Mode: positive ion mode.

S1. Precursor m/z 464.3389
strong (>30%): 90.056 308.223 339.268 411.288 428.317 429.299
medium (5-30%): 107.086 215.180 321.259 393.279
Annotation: Composition C27H46NO5+; not identified further. Likely class: Steroids and steroid derivatives. Estimated probability 1.00. It comes off at 474 s.

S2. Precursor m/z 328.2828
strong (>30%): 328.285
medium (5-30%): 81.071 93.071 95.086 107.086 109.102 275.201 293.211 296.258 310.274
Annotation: Fragment formulas: 310.274 C19H36NO2+, 296.258 C18H34NO2+, 81.071 C6H9+. Composition C19H38NO3+; not identified further. Estimated probability 0.99. It comes off at 475 s.

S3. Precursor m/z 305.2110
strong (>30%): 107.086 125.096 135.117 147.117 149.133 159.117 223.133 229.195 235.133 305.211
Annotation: Composition C19H29O3+; not identified further. Estimated probability 1.00. It comes off at 439 s.

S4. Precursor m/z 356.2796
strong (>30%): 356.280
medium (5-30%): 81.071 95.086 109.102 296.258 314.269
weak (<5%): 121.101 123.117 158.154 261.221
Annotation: Composition C20H38NO4+; not identified further. Estimated probability 0.99. It comes off at 476 s.

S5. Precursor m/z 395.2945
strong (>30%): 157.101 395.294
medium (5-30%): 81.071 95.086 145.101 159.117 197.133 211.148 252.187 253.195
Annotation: Fragments: 211.148 C16H19+, 197.133 C15H17+, 159.117 C12H15+, 157.101 C12H13+, 145.101 C11H13+, 81.071 C6H9+. Composition C27H39O2+; not identified further. Likely class: Steroids and steroid derivatives. Estimated probability 1.00. It comes off at 467 s.

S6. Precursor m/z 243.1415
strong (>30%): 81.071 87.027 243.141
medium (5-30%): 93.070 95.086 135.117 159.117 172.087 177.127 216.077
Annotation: Main product ions: 177.127 C12H17O+, 135.117 C10H15+, 95.086 C7H11+, 93.070 C7H9+, 87.027 C4H7S+, 81.071 C6H9+. Composition C13H23O2S+; not identified further. Estimated probability 0.96. It comes off at 483 s.

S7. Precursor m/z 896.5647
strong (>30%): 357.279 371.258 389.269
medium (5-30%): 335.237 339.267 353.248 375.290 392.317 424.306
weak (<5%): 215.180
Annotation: Unassigned. It comes off at 437 s.

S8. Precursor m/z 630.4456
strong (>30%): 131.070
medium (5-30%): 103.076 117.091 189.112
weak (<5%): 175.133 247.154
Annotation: Assigned ions: 131.070 C6H11O3+, 103.076 C5H11O2+. Likely formula C30H60O12 ([M+NH4]+, ion C30H64NO12+). Estimated probability 0.92. It comes off at 457 s.
Chance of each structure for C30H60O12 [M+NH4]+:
  CC(O)COC(C)COC(C)COC(C)COC(C)COC(C)COC(C)COC(C)COC(C)COC(C)C(=O)O (in silico) (0.17)
  CC(O)COC(C)COC(C)COC(C)COC(C)COC(C)COC(C)COC(C)COC(C)COCCC(=O)O (0.06)
  none of these (0.77)

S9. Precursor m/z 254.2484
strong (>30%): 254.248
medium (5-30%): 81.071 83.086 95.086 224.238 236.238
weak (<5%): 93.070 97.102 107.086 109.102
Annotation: Composition C16H32NO+; not identified further. Estimated probability 0.99. It comes off at 470 s.

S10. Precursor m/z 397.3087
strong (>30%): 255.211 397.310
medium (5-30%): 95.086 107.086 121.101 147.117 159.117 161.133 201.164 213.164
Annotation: Fragments: 255.211 C19H27+, 161.133 C12H17+, 159.117 C12H15+, 121.101 C9H13+, 107.086 C8H11+, 95.086 C7H11+. Composition C27H41O2+; not identified further. Likely class: Steroids and steroid derivatives. Estimated probability 1.00. It comes off at 453 s.

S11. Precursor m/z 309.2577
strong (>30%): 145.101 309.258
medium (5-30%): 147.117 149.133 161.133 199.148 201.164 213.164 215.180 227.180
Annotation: Composition C23H33+; not identified further. May be an in-source fragment. Estimated probability 0.97. It comes off at 484 s.

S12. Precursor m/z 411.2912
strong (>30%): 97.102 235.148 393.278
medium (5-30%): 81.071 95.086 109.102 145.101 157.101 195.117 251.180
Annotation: Unknown. It comes off at 451 s.

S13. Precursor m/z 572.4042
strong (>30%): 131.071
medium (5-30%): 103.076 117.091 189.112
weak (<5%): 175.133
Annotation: Likely formula C27H54O11 ([M+NH4]+, ion C27H58NO11+). Likely class: Organooxygen compounds. Estimated probability 0.99. It comes off at 434 s.
Chance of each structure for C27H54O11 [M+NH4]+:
  CC(O)COC(C)COC(C)COC(C)COC(C)COC(C)COC(C)COC(C)COC(C)C(=O)O (in silico) (0.21)
  CC(O)COC(C)COC(C)COC(C)C(=O)OC(C)COC(C)COC(C)COC(C)COC(C)CO (0.06)
  CC(O)COC(C)COC(C)COC(C)COC(C)COC(C)COC(C)COC(C)COCCC(=O)O (0.04)
  none of these (0.69)

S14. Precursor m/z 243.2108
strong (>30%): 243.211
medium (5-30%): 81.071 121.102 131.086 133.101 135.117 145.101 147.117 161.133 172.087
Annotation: Composition C18H27+; not identified further. Estimated probability 1.00. It comes off at 476 s.

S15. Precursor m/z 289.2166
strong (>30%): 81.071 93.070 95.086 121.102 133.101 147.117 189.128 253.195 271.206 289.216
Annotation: Composition C19H29O2+; not identified further. Estimated probability 1.00. It comes off at 462 s.

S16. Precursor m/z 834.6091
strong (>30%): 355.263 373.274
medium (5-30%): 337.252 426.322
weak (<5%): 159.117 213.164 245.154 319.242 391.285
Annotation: Fragments: 426.322 C24H44NO5+, 373.274 C24H37O3+, 355.263 C24H35O2+, 337.252 C24H33O+. Composition C48H84NO10+; not identified further. Estimated probability 0.95. It comes off at 441 s.

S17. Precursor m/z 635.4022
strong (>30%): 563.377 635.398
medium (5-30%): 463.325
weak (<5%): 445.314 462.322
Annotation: No confident match or formula. It comes off at 457 s.

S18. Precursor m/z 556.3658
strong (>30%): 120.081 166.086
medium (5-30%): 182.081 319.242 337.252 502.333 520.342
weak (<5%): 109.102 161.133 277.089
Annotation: Likely formula C33H49NO6 ([M+H]+, ion C33H50NO6+). Likely class: Steroids and steroid derivatives. Estimated probability 0.97. It comes off at 447 s.
Chance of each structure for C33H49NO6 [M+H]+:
  Tyr-HDCA, CC(CCC(=O)NC(Cc1ccc(O)cc1)C(=O)O)C1CCC2C3CC(O)C4CC(O)CCC4(C)C3CCC12C (in silico) (0.18)
  Tyr-DCA, CC(CCC(=O)NC(Cc1ccc(O)cc1)C(=O)O)C1CCC2C3CCC4CC(O)CCC4(C)C3CC(O)C12C (0.03)
  none of these (0.79)

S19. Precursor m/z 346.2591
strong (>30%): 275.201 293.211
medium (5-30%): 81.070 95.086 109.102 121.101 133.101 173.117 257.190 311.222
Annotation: Fragments: 311.222 C18H31O4+, 293.211 C18H29O3+, 275.201 C18H27O2+, 257.190 C18H25O+, 109.102 C8H13+, 81.070 C6H9+. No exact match. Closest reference: alprostadil, CCCCCC(O)C=CC1C(O)CC(=O)C1CCCCCCC(=O)O ([M+NH4]+ 372.2744), shifted by -26.0157 (-C2H2). That gives C18H32O5 ([M+NH4]+). The scaffold is a hypothesis. It comes off at 466 s.

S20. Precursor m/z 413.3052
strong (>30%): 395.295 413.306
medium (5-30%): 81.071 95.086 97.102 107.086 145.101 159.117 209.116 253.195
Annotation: Composition C27H41O3+; not identified further. Likely class: Steroids and steroid derivatives. Estimated probability 1.00. It comes off at 442 s.

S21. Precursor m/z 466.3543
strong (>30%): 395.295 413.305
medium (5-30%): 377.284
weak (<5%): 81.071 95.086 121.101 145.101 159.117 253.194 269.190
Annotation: Main product ions: 413.305 C27H41O3+, 395.295 C27H39O2+. Composition C27H48NO5+; not identified further. Likely class: Steroids and steroid derivatives. Estimated probability 0.99. It comes off at 446 s.

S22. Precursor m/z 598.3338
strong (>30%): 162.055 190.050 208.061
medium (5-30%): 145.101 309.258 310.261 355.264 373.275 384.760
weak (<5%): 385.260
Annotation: No confident match or formula. It comes off at 483 s.

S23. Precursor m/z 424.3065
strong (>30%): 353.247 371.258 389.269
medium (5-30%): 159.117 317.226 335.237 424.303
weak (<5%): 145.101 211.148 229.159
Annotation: Composition C24H42NO5+; not identified further. Likely class: Steroids and steroid derivatives. Estimated probability 1.00. It comes off at 436 s.

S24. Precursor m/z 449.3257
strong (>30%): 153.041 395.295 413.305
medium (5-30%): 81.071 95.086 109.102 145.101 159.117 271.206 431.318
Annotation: Composition C27H45O5+; not identified further. Likely class: Steroids and steroid derivatives. Estimated probability 1.00. It comes off at 478 s.

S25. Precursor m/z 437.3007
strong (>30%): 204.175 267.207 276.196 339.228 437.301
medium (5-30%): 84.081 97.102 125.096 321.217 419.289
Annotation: Best ion formula, uncertain: C24H41N2O5+. Estimated probability 0.64. It comes off at 443 s.

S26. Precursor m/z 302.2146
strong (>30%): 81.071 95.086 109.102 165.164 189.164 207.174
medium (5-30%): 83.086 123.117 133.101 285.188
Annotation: Assigned ions: 189.164 C14H21+, 165.164 C12H21+, 95.086 C7H11+. Best ion formula, uncertain: C16H32NO2S+. Estimated probability 0.81. It comes off at 462 s.

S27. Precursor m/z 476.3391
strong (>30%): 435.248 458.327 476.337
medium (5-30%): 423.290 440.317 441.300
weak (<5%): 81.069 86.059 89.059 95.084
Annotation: Unassigned. It comes off at 463 s.

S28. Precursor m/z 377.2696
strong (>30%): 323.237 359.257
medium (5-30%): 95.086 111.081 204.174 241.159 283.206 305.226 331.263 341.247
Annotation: Assigned ions: 359.257 C23H35O3+, 341.247 C23H33O2+, 331.263 C22H35O2+, 323.237 C23H31O+, 305.226 C23H29+, 111.081 C7H11O+. Composition C23H37O4+; not identified further. Estimated probability 1.00. It comes off at 453 s.

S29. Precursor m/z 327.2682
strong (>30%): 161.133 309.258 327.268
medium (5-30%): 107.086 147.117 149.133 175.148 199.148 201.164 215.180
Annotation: Assigned ions: 309.258 C23H33+, 215.180 C16H23+, 201.164 C15H21+, 161.133 C12H17+, 149.133 C11H17+, 147.117 C11H15+. Composition C23H35O+; not identified further. Estimated probability 1.00. It comes off at 463 s.

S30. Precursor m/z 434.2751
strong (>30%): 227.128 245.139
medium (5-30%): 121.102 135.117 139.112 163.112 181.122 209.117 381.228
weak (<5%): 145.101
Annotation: Fragment formulas: 381.228 C21H33O6+, 245.139 C12H21O5+, 227.128 C12H19O4+, 209.117 C12H17O3+, 163.112 C11H15O+, 121.102 C9H13+. Likely formula C21H36O8 ([M+NH4]+, ion C21H40NO8+). Estimated probability 0.90. It comes off at 435 s.

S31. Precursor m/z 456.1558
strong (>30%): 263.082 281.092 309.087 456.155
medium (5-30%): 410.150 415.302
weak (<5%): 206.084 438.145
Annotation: Likely formula C26H21N3O5 ([M+H]+, ion C26H22N3O5+). Estimated probability 0.96. It comes off at 460 s.
Chance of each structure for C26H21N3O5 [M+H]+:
  O=C(NC(Cc1ccccc1)C(=O)O)c1cc2c([nH]c3ccccc32)c(-c2ccc(CO)o2)n1 (in silico) (0.20)
  none of these (0.80)

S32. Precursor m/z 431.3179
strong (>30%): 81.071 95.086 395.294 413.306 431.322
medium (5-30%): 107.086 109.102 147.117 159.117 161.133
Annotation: Main product ions: 413.306 C27H41O3+, 395.294 C27H39O2+, 95.086 C7H11+. Composition C27H43O4+; not identified further. Likely class: Steroids and steroid derivatives. Estimated probability 1.00. It comes off at 479 s.

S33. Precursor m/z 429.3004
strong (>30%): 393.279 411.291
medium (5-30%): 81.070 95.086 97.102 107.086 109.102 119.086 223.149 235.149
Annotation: Composition C27H41O4+; not identified further. Estimated probability 1.00. It comes off at 452 s.

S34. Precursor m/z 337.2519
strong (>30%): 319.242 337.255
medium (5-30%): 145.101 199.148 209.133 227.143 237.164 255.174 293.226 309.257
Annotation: Not annotated. It comes off at 486 s.

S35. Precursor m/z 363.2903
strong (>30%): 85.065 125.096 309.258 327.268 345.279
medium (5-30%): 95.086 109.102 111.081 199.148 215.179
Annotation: Assigned ions: 345.279 C23H37O2+, 327.268 C23H35O+. Composition C23H39O3+; not identified further. Likely class: Steroids and steroid derivatives. Estimated probability 0.93. It comes off at 457 s.

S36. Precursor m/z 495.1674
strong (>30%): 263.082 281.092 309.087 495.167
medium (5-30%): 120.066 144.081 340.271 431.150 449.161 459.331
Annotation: Peaks explained: 309.087 C17H13N2O4+, 263.082 C16H11N2O2+. Likely formula C28H22N4O5 ([M+H]+, ion C28H23N4O5+). Estimated probability 0.97. It comes off at 451 s.
Chance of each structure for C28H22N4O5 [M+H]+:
  O=C(NC(Cc1c[nH]c2ccccc12)C(=O)O)c1cc2c([nH]c3ccccc32)c(-c2ccc(CO)o2)n1 (in silico) (0.19)
  none of these (0.81)

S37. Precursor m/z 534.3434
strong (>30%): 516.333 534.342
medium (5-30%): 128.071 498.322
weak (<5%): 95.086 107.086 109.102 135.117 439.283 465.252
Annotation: Assigned ions: 516.333 C30H46NO6+, 498.322 C30H44NO5+, 135.117 C10H15+, 95.086 C7H11+. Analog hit: a known compound | COC(=O)CCC(C)C1CCC2C3CC(=O)C4CC(O)CCC4(C)C3CCC12C | [M+H]+ | delta +129.0426 | +C5H7NO3. Likely C30H47NO7, observed as [M+H]+. The scaffold is a hypothesis. It comes off at 440 s.

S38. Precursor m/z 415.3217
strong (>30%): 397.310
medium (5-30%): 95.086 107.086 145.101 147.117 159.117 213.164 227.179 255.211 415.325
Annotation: The precursor loses H2O (water) to 397.310. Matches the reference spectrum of trihydroxycholestanoic acid. Formula C27H46O5, ion [M+H-2H2O]+, structure C(CC(C)C(=O)O)CC(C)C1CCC2C3C(O)CC4CC(O)CCC4(C)C3CC(O)C12C. It comes off at 450 s.

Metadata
Organism: Mus musculus
MS platform: Q Exactive
Study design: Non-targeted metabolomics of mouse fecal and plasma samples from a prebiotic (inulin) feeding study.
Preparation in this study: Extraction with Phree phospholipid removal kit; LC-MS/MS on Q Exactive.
This injection: treatment: inulin prebiotic; material: feces; extract: Phree phospholipid removal kit
Title: Plasma and Fecal Samples
Tags: metabolomics, plasma
